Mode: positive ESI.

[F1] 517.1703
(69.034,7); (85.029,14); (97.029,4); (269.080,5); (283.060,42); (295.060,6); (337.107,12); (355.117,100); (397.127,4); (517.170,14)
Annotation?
Assigned ions: 355.117 C20H19O6+, 283.060 C16H11O5+. Likely formula C26H28O11 ([M+H]+, ion C26H29O11+). CE 27.5.

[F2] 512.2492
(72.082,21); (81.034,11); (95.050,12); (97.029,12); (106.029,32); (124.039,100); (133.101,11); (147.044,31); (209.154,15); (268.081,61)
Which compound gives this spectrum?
Main product ions: 268.081 C12H14NO6+, 124.039 C6H6NO2+. Formula only (level 4): ion C25H38NO10+; adduct uncertain. CE 27.5.

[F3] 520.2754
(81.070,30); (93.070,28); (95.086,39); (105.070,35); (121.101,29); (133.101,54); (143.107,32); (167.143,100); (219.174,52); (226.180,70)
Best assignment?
Main product ions: 226.180 C13H24NO2+, 167.143 C11H19O+, 133.101 C10H13+. Ion formula C24H42NO11+; adduct and structure open. CE 27.5.

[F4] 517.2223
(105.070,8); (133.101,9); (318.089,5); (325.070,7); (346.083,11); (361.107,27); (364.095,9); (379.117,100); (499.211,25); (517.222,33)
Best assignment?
Assigned ions: 379.117 C22H19O6+, 361.107 C22H17O5+. Best ion formula, uncertain: C31H33O7+. CE 27.5.

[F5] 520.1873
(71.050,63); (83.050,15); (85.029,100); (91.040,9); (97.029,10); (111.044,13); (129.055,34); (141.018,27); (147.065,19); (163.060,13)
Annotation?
Fragments: 147.065 C6H11O4+, 141.018 C6H5O4+, 129.055 C6H9O3+, 85.029 C4H5O2+, 83.050 C5H7O+, 71.050 C4H7O+. Likely formula C18H30O16 ([M+NH4]+, ion C18H34NO16+). Class: Organooxygen compounds. CE 27.5.

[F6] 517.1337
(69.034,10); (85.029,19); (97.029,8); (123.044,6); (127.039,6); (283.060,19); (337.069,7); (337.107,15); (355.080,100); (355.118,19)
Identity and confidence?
Fragments: 355.118 C20H19O6+, 355.080 C19H15O7+, 337.107 C20H17O5+, 283.060 C16H11O5+, 85.029 C4H5O2+, 69.034 C4H5O+. Likely formula C25H24O12 ([M+H]+, ion C25H25O12+). CE 27.5.

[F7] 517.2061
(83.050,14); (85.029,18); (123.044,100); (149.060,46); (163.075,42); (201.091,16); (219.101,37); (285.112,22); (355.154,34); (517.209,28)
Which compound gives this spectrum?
Assigned ions: 163.075 C10H11O2+, 149.060 C9H9O2+, 123.044 C7H7O2+. Ion formula C27H33O10+; adduct and structure open. CE 27.5.

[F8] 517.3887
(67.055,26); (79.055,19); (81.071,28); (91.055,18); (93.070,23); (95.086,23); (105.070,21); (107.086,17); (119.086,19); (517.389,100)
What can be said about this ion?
Fragment formulas: 81.071 C6H9+, 67.055 C5H7+. Ion formula C32H53O5+; adduct and structure open. CE 27.5.

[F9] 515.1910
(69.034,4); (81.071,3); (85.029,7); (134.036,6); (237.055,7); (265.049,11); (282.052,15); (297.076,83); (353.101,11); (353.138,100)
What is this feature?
Fragment formulas: 353.138 C21H21O5+, 297.076 C17H13O5+, 265.049 C16H9O4+. Ion formula C27H31O10+; adduct and structure open. CE 27.5.

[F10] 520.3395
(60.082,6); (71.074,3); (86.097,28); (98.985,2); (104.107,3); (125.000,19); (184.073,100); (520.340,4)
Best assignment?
Assigned ions: 184.073 C5H15NO4P+, 125.000 C2H6O4P+, 86.097 C5H12N+. Lipid: LPC 18:2 (C26H50NO7P, [M+H]+). CE 27.5.

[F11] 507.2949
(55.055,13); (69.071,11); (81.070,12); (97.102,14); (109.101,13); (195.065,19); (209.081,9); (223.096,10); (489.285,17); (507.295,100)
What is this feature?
Peaks explained: 489.285 C28H41O7+, 195.065 C10H11O4+, 97.102 C7H13+. Best ion formula, uncertain: C28H43O8+. CE 27.5.

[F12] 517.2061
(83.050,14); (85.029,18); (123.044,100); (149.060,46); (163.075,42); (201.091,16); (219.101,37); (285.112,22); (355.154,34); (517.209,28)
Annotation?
Main product ions: 219.101 C13H15O3+, 163.075 C10H11O2+, 149.060 C9H9O2+, 123.044 C7H7O2+. Ion formula C27H33O10+; adduct and structure open. CE 27.5.

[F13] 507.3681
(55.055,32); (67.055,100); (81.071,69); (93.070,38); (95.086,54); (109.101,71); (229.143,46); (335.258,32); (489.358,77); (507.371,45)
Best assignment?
Main product ions: 489.358 C30H49O5+, 109.101 C8H13+, 67.055 C5H7+. Ion formula C30H51O6+; adduct and structure open. CE 27.5.

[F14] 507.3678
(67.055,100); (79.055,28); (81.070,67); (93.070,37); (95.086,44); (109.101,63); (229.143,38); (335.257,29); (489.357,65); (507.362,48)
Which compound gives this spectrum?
Peaks explained: 489.357 C30H49O5+, 229.143 C12H21O4+, 109.101 C8H13+, 95.086 C7H11+, 81.070 C6H9+, 67.055 C5H7+. Ion formula C30H51O6+; adduct and structure open. CE 27.5.

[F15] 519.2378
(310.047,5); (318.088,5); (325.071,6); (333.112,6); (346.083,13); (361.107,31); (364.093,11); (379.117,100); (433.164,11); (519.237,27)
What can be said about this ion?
Main product ions: 433.164 C26H25O6+, 379.117 C22H19O6+, 361.107 C22H17O5+, 325.071 C18H13O6+. Best ion formula, uncertain: C31H35O7+. CE 27.5.

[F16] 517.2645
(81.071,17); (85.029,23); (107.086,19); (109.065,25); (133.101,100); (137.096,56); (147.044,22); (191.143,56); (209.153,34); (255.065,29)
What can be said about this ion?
Likely formula C25H40O11 ([M+H]+, ion C25H41O11+). CE 27.5.
Ranked candidates for C25H40O11 [M+H]+: Eriojaposide B, CC1=CC(=O)CC(C)(C)C1C=CC(C)OC1OC(COC2OC(C)C(O)C(O)C2O)C(O)C(O)C1O, p=0.14; Gusanlungionoside A, CC1=CC(=O)CC(C)(C)C1C=CC(C)OC1OC(CO)C(O)C(O)C1OC1OC(C)C(O)C(O)C1O, p=0.07; something else, p=0.79

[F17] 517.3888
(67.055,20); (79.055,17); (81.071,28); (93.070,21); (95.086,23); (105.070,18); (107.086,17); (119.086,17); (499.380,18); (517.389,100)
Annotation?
Fragments: 95.086 C7H11+, 93.070 C7H9+, 81.071 C6H9+. Ion formula C32H53O5+; adduct and structure open. CE 27.5.

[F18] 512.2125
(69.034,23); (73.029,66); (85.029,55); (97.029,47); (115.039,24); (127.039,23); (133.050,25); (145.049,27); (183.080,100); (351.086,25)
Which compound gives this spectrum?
Main product ions: 183.080 C13H11O+, 97.029 C5H5O2+, 85.029 C4H5O2+, 73.029 C3H5O2+. Likely formula C24H30O11 ([M+NH4]+, ion C24H34NO11+). CE 27.5.

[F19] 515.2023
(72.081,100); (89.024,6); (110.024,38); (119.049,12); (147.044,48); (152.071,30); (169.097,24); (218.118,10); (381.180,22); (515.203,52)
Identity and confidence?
Likely formula C26H30N2O9 ([M+H]+, ion C26H31N2O9+). CE 27.5.

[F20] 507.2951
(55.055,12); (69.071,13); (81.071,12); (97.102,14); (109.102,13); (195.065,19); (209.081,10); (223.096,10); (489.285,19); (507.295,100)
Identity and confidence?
Best ion formula, uncertain: C28H43O8+. CE 27.5.

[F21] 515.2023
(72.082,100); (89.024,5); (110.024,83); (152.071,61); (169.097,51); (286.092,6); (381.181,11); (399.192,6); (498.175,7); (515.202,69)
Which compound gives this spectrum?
Assigned ions: 498.175 C26H28NO9+, 381.181 C22H25N2O4+, 169.097 C8H13N2O2+, 152.071 C8H10NO2+, 110.024 C5H4NO2+, 72.082 C4H10N+. Likely formula C26H30N2O9 ([M+H]+, ion C26H31N2O9+). CE 27.5.

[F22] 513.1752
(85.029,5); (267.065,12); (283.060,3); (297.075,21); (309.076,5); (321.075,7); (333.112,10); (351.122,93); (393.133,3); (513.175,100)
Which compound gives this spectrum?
Fragment formulas: 351.122 C21H19O5+, 297.075 C17H13O5+, 267.065 C16H11O4+. Ion formula C27H29O10+; adduct and structure open. CE 27.5.

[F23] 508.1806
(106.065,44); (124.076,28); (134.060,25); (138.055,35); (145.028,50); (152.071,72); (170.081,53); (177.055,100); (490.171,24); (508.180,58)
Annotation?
Main product ions: 177.055 C10H9O3+, 170.081 C8H12NO3+, 152.071 C8H10NO2+, 145.028 C9H5O2+, 138.055 C7H8NO2+, 106.065 C7H8N+. Ion formula C24H30NO11+; adduct and structure open. CE 27.5.

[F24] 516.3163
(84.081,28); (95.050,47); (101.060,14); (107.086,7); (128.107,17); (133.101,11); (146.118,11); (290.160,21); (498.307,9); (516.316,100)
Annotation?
Peaks explained: 95.050 C6H7O+, 84.081 C5H10N+. Best ion formula, uncertain: C26H46NO9+. CE 27.5.

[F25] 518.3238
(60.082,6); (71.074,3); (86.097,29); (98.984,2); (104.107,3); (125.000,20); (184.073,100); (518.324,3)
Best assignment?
Peaks explained: 184.073 C5H15NO4P+, 86.097 C5H12N+. Level 3: LPC 18:3 | C26H48NO7P | [M+H]+. CE 27.5.

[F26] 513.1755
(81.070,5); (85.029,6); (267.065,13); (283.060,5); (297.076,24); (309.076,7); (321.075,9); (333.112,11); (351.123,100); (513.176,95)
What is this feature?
Ion formula C27H29O10+; adduct and structure open. CE 27.5.

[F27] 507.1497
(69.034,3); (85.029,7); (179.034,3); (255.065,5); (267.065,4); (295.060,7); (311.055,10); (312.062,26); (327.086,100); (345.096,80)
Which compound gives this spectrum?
Main product ions: 345.096 C18H17O7+, 327.086 C18H15O6+. Likely formula C24H26O12 ([M+H]+, ion C24H27O12+). CE 27.5.

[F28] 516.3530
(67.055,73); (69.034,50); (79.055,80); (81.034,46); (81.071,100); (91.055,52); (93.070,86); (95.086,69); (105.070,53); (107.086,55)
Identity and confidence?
Peaks explained: 93.070 C7H9+, 81.071 C6H9+, 79.055 C6H7+. Likely formula C27H46O8 ([M+NH4]+, ion C27H50NO8+). CE 27.5.

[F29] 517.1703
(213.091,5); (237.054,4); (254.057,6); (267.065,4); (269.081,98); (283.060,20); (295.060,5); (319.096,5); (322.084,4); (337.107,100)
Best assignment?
Fragments: 337.107 C20H17O5+, 283.060 C16H11O5+, 269.081 C16H13O4+. Ion formula C26H29O11+; adduct and structure open. CE 27.5.

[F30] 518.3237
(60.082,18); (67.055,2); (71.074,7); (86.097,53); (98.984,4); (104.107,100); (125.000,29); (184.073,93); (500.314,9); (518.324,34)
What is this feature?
Fragments: 184.073 C5H15NO4P+, 104.107 C5H14NO+. [M+H]+ of LPC 18:3, C26H48NO7P (rule-based lipid annotation). CE 27.5.

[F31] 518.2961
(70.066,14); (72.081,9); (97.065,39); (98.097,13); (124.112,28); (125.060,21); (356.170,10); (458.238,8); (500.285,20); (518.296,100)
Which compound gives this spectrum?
Fragment formulas: 500.285 C25H42NO9+, 125.060 C7H9O2+, 124.112 C8H14N+, 97.065 C6H9O+. Best ion formula, uncertain: C25H44NO10+. CE 27.5.

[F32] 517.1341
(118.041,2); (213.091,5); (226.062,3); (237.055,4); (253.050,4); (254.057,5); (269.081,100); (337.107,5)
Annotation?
Main product ions: 269.081 C16H13O4+, 237.055 C15H9O3+, 213.091 C14H13O2+. [M+H]+ of 6'-Malonyl Ononin (C25H24O12); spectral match. COc1ccc(-c2coc3cc(OC4OC(COC(=O)CC(=O)O)C(O)C(O)C4O)ccc3c2=O)cc1 Isomers are not excluded. Belongs to Isoflavonoids. CE 27.5.

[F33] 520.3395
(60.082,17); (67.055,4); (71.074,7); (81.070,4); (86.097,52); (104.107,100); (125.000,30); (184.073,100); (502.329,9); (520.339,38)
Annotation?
Assigned ions: 184.073 C5H15NO4P+, 104.107 C5H14NO+. LPC 18:2, C26H50NO7P, [M+H]+; lysophosphatidylcholine by its class-specific fragments. CE 27.5.

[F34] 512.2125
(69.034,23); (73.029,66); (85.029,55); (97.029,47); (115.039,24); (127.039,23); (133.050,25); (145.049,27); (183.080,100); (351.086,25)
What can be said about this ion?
Fragment formulas: 183.080 C13H11O+, 85.029 C4H5O2+, 73.029 C3H5O2+. Likely formula C24H30O11 ([M+NH4]+, ion C24H34NO11+). CE 27.5.

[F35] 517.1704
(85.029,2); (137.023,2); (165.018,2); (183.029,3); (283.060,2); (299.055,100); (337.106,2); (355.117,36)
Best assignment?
Fragment formulas: 355.117 C20H19O6+, 299.055 C16H11O6+, 165.018 C8H5O4+. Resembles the [M+H]+ spectrum of Baohuoside II (CC(C)=CCc1c(O)cc(O)c2c(=O)c(OC3OC(C)C(O)C(O)C3O)c(-c3ccc(O)cc3)oc12, m/z 501.1755); the precursor differs by +O. Likely C26H28O11, observed as [M+H]+. Treat the relationship as a lead only. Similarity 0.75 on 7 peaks. CE 27.5.

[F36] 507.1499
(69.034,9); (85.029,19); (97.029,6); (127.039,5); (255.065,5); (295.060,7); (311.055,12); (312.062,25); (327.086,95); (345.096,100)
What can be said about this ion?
Peaks explained: 345.096 C18H17O7+, 327.086 C18H15O6+, 85.029 C4H5O2+. Likely formula C24H26O12 ([M+H]+, ion C24H27O12+). CE 27.5.

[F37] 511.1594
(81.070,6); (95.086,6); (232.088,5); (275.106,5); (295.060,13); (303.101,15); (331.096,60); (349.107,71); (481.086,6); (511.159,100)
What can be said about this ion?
Best ion formula, uncertain: C27H27O10+. CE 27.5.

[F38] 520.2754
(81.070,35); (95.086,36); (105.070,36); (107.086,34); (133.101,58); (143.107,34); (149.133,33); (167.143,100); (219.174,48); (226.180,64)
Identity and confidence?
Fragments: 226.180 C13H24NO2+, 219.174 C15H23O+, 167.143 C11H19O+, 133.101 C10H13+. Ion formula C24H42NO11+; adduct and structure open. CE 27.5.

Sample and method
Organism listed for the study: Ormosia hosiei
Acquired on: Q Exactive
Study: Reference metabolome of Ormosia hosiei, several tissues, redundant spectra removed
